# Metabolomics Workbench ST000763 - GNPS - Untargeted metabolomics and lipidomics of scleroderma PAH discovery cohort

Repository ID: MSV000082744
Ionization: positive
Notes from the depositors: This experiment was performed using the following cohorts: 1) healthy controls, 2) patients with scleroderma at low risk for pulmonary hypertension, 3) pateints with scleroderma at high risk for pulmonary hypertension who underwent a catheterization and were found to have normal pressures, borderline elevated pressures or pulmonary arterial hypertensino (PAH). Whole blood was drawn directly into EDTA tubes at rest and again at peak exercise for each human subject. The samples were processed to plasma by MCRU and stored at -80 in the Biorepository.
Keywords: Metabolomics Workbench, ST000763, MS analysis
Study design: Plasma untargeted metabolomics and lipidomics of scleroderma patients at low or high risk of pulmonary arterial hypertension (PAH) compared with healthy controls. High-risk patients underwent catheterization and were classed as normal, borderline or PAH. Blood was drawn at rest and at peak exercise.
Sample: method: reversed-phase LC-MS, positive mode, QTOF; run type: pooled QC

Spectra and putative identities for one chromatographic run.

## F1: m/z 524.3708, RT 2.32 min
86.0982 ... 3
104.1082 ... 15 "C5H14NO+"
125.0002 ... 5 "C2H6O4P+"
184.0733 ... 45 "C5H15NO4P+"
258.1109 ... 4 "C8H21NO6P+"
341.3062 ... 8 "C21H41O3+"
447.2870 ... 4 "C23H44O6P+ (C3H11NO lost)"
506.3614 ... 52 "C26H53NO6P+ (H2O lost)"
522.7031 ... 3
524.3705 ... 100 "C26H55NO7P+ (precursor)"
Interpretation: Level 3: LPC 18:0 | C26H54NO7P | [M+H]+.

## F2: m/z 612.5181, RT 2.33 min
279.2320 ... 14 "C18H31O2+"
391.3560 ... 15 "C26H47O2+"
405.3729 ... 11 "C27H49O2+"
435.3451 ... 17
524.3707 ... 8
525.3736 ... 40
559.4714 ... 47 "C36H63O4+ (2 H2O + NH3 lost)"
577.4826 ... 100 "C36H65O5+ (H2O + NH3 lost)"
595.4930 ... 67 "C36H67O6+ (NH3 lost)"
612.5164 ... 32 "C36H70NO6+ (precursor)"
Interpretation: C36H70NO6+; most likely C36H66O6 as [M+NH4]+. No structure assigned. Estimated probability 0.86.

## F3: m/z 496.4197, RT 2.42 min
89.0611 ... 13
133.0862 ... 22
177.1124 ... 13
195.1230 ... 3
239.1498 ... 3
283.1758 ... 90 "C12H27O7+"
479.3952 ... 31 "C26H55O7+ (NH3 lost)"
496.4207 ... 100 "C26H58NO7+ (precursor)"
Interpretation: C26H58NO7+; most likely C26H54O7 as [M+NH4]+. No structure assigned. Estimated probability 0.99.
Candidates for C26H54O7 [M+NH4]+, with the chance of each: 0.30 3,6,9,12,15,18-Hexaoxadotriacontan-1-ol, CCCCCCCCCCCCCCOCCOCCOCCOCCOCCOCCO | 0.07 CCCCCCCCCCCCC(C)OCCOCCOCCOCCOCCOCCO (in silico) | 0.63 none of these

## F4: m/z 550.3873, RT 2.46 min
104.1077 ... 3 "C5H14NO+"
119.0861 ... 3 "C9H11+"
120.0901 ... 2
124.9990 ... 1
133.0655 ... 1 "C9H9O+"
184.0731 ... 15 "C5H15NO4P+"
399.2069 ... 1
532.3783 ... 8 "C28H55NO6P+ (H2O lost)"
533.2817 ... 18
550.3871 ... 100 "C28H57NO7P+ (precursor)"
Interpretation: Lipid: LPC 20:1 (C28H56NO7P, [M+H]+).

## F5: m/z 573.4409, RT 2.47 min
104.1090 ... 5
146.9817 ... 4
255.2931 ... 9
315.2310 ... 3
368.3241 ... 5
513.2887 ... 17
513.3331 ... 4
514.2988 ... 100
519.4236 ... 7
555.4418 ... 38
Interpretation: No confident match or formula.

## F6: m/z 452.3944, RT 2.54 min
89.0609 ... 16
133.0860 ... 28
151.0964 ... 3
177.1122 ... 8
195.1219 ... 4
239.1488 ... 100 "C10H23O6+"
435.3681 ... 52 "C24H51O6+ (NH3 lost)"
452.3938 ... 77 "C24H54NO6+ (precursor)"
Interpretation: C24H54NO6+; most likely C24H50O6 as [M+NH4]+. No structure assigned. Estimated probability 0.98.
Candidates for C24H50O6 [M+NH4]+, with the chance of each: 0.43 CCCCCCCCCCCCCCOCCOCCOCCOCCOCCO | 0.05 CCCCCCCCCCCCC(C)OCCOCCOCCOCCOCCO (in silico) | 0.52 none of these

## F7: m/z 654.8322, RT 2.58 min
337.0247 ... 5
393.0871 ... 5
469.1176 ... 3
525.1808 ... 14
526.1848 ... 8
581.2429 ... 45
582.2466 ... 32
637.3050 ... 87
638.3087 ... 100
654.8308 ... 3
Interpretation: No annotation.

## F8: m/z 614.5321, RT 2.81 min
245.2266 ... 14 "C18H29+"
263.2367 ... 29 "C18H31O+"
281.2479 ... 100 "C18H33O2+"
299.2579 ... 29 "C18H35O3+"
317.2694 ... 77 "C18H37O4+"
554.2538 ... 3
561.4873 ... 11 "C36H65O4+ (2 H2O + NH3 lost)"
579.4940 ... 31
597.5057 ... 35 "C36H69O6+ (NH3 lost)"
614.5332 ... 34 "C36H72NO6+ (precursor)"
Interpretation: C36H72NO6+; most likely C36H68O6 as [M+NH4]+. No structure assigned. Estimated probability 0.91.

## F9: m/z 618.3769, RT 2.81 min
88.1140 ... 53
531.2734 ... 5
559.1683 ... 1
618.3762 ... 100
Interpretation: Not annotated.

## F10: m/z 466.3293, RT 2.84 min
294.3148 ... 28 "C20H40N+"
312.3264 ... 14 "C20H42NO+"
392.2926 ... 3 "C20H43NO4P+ (C3H6O2 lost)"
403.3551 ... 1
413.3384 ... 1
423.2929 ... 1
431.3519 ... 2
448.3166 ... 13 "C23H47NO5P+ (H2O lost)"
449.3557 ... 1
466.3286 ... 100 "C23H49NO6P+ (precursor)"
Interpretation: C23H49NO6P+; most likely C23H48NO6P as [M+H]+. No structure assigned. Estimated probability 0.98.

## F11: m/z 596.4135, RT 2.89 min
137.0593 ... 14 "C8H9O2+"
403.3566 ... 64 "C27H47O2+"
427.3531 ... 3
468.3583 ... 5
543.3676 ... 14 "C33H51O6+ (2 H2O + NH3 lost)"
543.4774 ... 10
561.4882 ... 30
578.4879 ... 3
579.4923 ... 8
596.4139 ... 100 "C33H58NO8+ (precursor)"
Interpretation: C33H58NO8+; most likely C33H54O8 as [M+NH4]+. No structure assigned. Estimated probability 0.98.

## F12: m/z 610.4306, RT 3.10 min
151.0752 ... 31 "C9H11O2+"
175.0749 ... 2
363.1688 ... 1
417.3721 ... 70 "C28H49O2+"
441.3712 ... 4 "C30H49O2+"
482.3759 ... 8 "C32H50O3+•"
557.3827 ... 21 "C34H53O6+ (2 H2O + NH3 lost)"
575.4764 ... 3
593.3765 ... 9
610.4318 ... 100 "C34H60NO8+ (precursor)"
Interpretation: C34H60NO8+; most likely C34H56O8 as [M+NH4]+. No structure assigned. Estimated probability 0.99.
Candidates for C34H56O8 [M+NH4]+, with the chance of each: 0.19 Cc1c(OC2OC(C(=O)O)C(O)C(O)C2O)cc2c(c1C)OC(C)(CCCC(C)CCCC(C)CCCC(C)C)CC2 (in silico) | 0.81 none of these

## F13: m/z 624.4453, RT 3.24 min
165.0913 ... 34 "C10H13O2+"
431.3882 ... 100 "C29H51O2+"
607.4198 ... 15 "C35H59O8+ (NH3 lost)"
624.4440 ... 83 "C35H62NO8+ (precursor)"
Interpretation: C35H62NO8+; most likely C35H58O8 as [M+NH4]+. No structure assigned. Class: Prenol lipids. Estimated probability 1.00.
Candidates for C35H58O8 [M+NH4]+, with the chance of each: 0.23 Cc1c(C)c2c(c(C)c1OC1OC(C(=O)O)C(O)C(O)C1O)CCC(C)(CCCC(C)CCCC(C)CCCC(C)C)O2 (in silico) | 0.77 none of these

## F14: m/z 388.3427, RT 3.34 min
57.0723 ... 3
71.0871 ... 3
101.0602 ... 10 "C5H9O2+"
111.0440 ... 19 "C6H7O2+"
129.0546 ... 58 "C6H9O3+"
147.0655 ... 16 "C6H11O4+"
241.1795 ... 21
259.1904 ... 24 "C14H27O4+"
371.3155 ... 100 "C22H43O4+ (NH3 lost)"
388.3411 ... 14 "C22H46NO4+ (precursor)"
Interpretation: Ion formula C22H46NO4+; adduct and structure open. Estimated probability 1.00.

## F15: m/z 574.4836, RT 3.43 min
251.2022 ... 4
277.2160 ... 22 "C18H29O2+"
279.2315 ... 20 "C18H31O2+"
460.3538 ... 4
469.3541 ... 5
521.4266 ... 6
521.4517 ... 4
539.4434 ... 20 "C36H59O3+ (H2O + NH3 lost)"
556.4489 ... 6
557.4575 ... 100 "C36H61O4+ (NH3 lost)"
Interpretation: Ion formula C36H64NO4+; adduct and structure open. Estimated probability 0.99.

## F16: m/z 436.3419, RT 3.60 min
88.1150 ... 3
113.1331 ... 3
149.0235 ... 57 "C8H5O3+"
167.0335 ... 9 "C8H7O4+"
261.1494 ... 4
279.1582 ... 9 "C16H23O4+"
391.2844 ... 70 "C24H39O4+ (C2H7N lost)"
419.2459 ... 2
419.3723 ... 12
436.3418 ... 100 "C26H46NO4+ (precursor)"
Interpretation: C26H46NO4+; most likely C26H42O4 as [M+NH4]+. No structure assigned. Class: Benzene and substituted derivatives. Estimated probability 0.93.

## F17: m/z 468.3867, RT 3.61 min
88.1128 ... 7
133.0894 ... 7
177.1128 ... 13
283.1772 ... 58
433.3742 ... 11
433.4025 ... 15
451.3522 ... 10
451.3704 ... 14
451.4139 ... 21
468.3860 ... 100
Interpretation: Unassigned.

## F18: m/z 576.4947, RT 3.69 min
88.1136 ... 4
223.1659 ... 4
243.2078 ... 4
279.2326 ... 40 "C18H31O2+"
305.2465 ... 3 "C20H33O2+"
447.3524 ... 3
523.4506 ... 5 "C36H59O2+ (2 H2O + NH3 lost)"
541.4656 ... 14 "C36H61O3+ (H2O + NH3 lost)"
559.4729 ... 85 "C36H63O4+ (NH3 lost)"
576.4978 ... 100 "C36H66NO4+ (precursor)"
Interpretation: C36H66NO4+; most likely C36H62O4 as [M+NH4]+. No structure assigned. Estimated probability 0.96.

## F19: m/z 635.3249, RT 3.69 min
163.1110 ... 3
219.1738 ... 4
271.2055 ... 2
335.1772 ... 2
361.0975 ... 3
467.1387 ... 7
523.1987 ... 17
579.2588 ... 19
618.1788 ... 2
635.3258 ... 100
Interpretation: No annotation.

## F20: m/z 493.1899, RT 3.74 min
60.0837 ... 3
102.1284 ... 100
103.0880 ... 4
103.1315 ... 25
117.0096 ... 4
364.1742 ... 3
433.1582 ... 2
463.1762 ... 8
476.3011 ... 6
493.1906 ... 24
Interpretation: Unknown.

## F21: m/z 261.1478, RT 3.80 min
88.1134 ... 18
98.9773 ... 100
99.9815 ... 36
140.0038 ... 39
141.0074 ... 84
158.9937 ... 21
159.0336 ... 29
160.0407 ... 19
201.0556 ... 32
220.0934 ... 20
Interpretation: Unassigned.

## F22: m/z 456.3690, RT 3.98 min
315.3058 ... 14 "C23H39+"
333.3153 ... 28 "C23H41O+"
351.3265 ... 40 "C23H43O2+"
361.3104 ... 12 "C24H41O2+ (C2H9NO3 lost)"
379.3207 ... 8 "C24H43O3+ (C2H7NO2 lost)"
395.3510 ... 6 "C25H47O3+ (CH3NO2 lost)"
415.2726 ... 8
421.3313 ... 5 "C26H45O4+ (H2O + NH3 lost)"
439.3397 ... 100 "C26H47O5+ (NH3 lost)"
456.3691 ... 47 "C26H50NO5+ (precursor)"
Interpretation: C26H50NO5+; most likely C26H46O5 as [M+NH4]+. No structure assigned. Estimated probability 0.99.
Candidates for C26H46O5 [M+NH4]+, with the chance of each: 0.46 CCCCCCCCCCCCCCCCCC=C1CC(CO)(COC(C)=O)OC1=O | 0.54 none of these

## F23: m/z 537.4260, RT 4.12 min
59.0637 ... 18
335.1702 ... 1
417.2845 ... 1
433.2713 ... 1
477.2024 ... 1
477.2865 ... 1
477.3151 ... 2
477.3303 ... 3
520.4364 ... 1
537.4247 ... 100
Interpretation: Unassigned.

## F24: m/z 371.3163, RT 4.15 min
59.0635 ... 5
71.0878 ... 6
83.0504 ... 4
101.0605 ... 18 "C5H9O2+"
111.0449 ... 32 "C6H7O2+"
129.0549 ... 88 "C6H9O3+"
147.0658 ... 24 "C6H11O4+"
241.1808 ... 24 "C14H25O3+ from *C(=O)CCCCC(=O)OCC(CC)CCCC"
259.1912 ... 27 "C14H27O4+ from *OC(=O)CCCCC(=O)OCC(CC)CCCC"
371.3161 ... 100 "C22H43O4+ (precursor)"
Interpretation: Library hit: Di(2-ethylhexyl) adipate; C22H42O4; [M+H]+; CCCCC(CC)COC(=O)CCCCC(=O)OCC(CC)CCCC.

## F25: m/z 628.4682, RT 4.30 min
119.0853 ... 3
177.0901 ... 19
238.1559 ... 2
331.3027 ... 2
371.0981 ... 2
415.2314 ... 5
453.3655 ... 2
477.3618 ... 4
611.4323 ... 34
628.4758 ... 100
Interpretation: Not annotated.

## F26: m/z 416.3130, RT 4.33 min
88.1133 ... 49
135.0805 ... 43 "C9H11O+"
191.1429 ... 25 "C13H19O+"
193.1227 ... 19 "C12H17O2+"
247.2079 ... 16
287.1649 ... 37 "C18H23O3+"
343.2269 ... 50 "C22H31O3+ (C4H11N lost)"
399.2498 ... 24
399.3467 ... 26
416.3157 ... 100 "C26H42NO3+ (precursor)"
Interpretation: Ion formula C26H42NO3+; adduct and structure open. Estimated probability 0.93.
Candidates for C26H38O3 [M+NH4]+, with the chance of each: 0.11 CC(C)(C)c1ccc(OCCCOCCCOc2ccc(C(C)(C)C)cc2)cc1 (in silico) | 0.89 none of these

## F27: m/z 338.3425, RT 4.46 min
57.0729 ... 3
69.0719 ... 5
83.0868 ... 5
97.1019 ... 5 "C7H13+"
121.1012 ... 4 "C9H13+"
135.1167 ... 6 "C10H15+"
149.1318 ... 5 "C11H17+"
303.3045 ... 20 "C22H39+ (H2O + NH3 lost)"
321.3152 ... 33 "C22H41O+ (NH3 lost)"
338.3412 ... 100 "C22H44NO+ (precursor)"
Interpretation: Ion formula C22H44NO+; adduct and structure open. Estimated probability 1.00.

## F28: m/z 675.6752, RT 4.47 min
184.0723 ... 9
185.0765 ... 3
303.3038 ... 4 "C22H39+"
321.3149 ... 11 "C22H41O+"
338.3417 ... 100 "C22H44NO+"
616.1755 ... 7
675.6747 ... 40 "C44H87N2O2+ (precursor)"
Interpretation: Ion formula C44H87N2O2+; adduct and structure open. Estimated probability 0.98.

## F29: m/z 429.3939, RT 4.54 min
67.0561 ... 6
81.0714 ... 3
109.1015 ... 73 "C8H13+"
127.1120 ... 12 "C8H15O+"
267.2701 ... 6 "C18H35O+"
393.3716 ... 58 "C26H49O2+ (2 H2O lost)"
411.3840 ... 100 "C26H51O3+ (H2O lost)"
412.3834 ... 2
429.3930 ... 22 "C26H53O4+ (precursor)"
Interpretation: C26H53O4+; most likely C26H52O4 as [M+H]+. No structure assigned. Estimated probability 1.00.

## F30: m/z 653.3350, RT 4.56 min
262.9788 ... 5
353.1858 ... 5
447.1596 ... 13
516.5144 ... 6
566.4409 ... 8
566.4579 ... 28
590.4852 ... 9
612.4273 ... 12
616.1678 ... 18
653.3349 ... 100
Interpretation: Not annotated.
